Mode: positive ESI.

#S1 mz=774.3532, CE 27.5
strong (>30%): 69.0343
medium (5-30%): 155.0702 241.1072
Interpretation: Unknown.

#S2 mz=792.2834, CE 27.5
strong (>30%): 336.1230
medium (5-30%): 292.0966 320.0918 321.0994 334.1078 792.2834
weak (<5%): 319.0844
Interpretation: No confident match or formula.

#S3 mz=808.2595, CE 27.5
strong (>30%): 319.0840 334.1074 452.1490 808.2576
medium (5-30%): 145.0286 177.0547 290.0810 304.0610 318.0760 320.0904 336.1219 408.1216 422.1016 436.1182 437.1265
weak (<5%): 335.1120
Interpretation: No confident match or formula.

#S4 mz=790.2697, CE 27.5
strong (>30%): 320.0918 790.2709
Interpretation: Not annotated.

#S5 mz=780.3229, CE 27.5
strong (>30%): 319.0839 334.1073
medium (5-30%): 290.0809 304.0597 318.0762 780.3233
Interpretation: Unknown.

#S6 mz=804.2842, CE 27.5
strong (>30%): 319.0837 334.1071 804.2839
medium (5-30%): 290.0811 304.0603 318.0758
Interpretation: Unknown.

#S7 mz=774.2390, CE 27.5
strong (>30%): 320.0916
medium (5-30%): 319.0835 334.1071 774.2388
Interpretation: No confident match or formula.

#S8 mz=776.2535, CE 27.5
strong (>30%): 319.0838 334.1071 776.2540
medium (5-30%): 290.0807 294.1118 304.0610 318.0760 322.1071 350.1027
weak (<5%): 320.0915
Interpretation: Not annotated.

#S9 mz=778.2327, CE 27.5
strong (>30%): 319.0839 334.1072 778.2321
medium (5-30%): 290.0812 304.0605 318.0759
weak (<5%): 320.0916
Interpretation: No confident match or formula.

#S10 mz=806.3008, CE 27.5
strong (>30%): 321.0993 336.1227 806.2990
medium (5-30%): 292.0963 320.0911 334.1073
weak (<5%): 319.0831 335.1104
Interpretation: Not annotated.

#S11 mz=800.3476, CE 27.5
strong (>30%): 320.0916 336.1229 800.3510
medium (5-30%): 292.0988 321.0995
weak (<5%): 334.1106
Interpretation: Unknown.

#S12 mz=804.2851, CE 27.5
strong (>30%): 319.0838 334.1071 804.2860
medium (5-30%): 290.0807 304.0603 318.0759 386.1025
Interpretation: No annotation.

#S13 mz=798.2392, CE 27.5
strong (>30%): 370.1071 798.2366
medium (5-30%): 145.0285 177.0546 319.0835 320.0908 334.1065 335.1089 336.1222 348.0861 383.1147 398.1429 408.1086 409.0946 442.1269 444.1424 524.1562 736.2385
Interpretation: No annotation.

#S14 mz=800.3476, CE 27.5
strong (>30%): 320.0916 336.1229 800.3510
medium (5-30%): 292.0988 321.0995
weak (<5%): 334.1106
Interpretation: Unassigned.

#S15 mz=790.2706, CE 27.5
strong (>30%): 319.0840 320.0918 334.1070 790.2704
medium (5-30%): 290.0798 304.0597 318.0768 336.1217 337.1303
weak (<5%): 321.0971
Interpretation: No confident match or formula.

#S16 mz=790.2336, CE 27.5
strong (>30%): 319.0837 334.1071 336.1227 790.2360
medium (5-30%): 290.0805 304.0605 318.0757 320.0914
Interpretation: No confident match or formula.

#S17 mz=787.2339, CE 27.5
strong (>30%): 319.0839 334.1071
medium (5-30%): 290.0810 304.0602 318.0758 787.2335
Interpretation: Not annotated.

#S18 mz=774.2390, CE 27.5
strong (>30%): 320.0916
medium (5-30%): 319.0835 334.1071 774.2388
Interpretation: Not annotated.

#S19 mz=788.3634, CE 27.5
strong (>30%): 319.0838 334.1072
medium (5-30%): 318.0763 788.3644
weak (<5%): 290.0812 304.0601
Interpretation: Unknown.

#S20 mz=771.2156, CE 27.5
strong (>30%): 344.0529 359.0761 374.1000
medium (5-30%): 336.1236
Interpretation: No confident match or formula.

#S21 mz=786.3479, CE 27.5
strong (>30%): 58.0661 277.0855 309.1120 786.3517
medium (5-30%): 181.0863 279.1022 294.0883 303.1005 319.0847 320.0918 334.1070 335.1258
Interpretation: Unassigned.

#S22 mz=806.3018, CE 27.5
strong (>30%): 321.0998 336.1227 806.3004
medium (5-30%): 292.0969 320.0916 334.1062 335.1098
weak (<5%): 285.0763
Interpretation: Unassigned.

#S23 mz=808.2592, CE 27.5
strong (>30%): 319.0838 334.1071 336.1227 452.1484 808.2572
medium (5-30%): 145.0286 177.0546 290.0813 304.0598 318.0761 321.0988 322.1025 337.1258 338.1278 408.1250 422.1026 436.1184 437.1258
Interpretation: Unassigned.

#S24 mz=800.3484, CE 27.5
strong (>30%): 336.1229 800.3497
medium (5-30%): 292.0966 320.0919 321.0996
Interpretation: Unknown.

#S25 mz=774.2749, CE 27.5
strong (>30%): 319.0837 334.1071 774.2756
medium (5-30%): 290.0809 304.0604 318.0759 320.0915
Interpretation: Unknown.

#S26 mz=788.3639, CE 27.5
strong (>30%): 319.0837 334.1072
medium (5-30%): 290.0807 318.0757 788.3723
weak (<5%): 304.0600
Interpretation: No confident match or formula.

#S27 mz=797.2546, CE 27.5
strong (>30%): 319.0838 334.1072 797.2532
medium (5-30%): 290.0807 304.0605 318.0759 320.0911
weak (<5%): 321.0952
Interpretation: No confident match or formula.

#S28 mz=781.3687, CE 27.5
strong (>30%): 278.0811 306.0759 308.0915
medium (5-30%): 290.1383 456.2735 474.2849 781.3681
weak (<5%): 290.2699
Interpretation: Unknown.

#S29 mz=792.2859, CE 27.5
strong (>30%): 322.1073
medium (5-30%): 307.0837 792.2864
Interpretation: Unknown.

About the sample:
Study organism: Coptis chinensis
Acquired on: Q Exactive
Project: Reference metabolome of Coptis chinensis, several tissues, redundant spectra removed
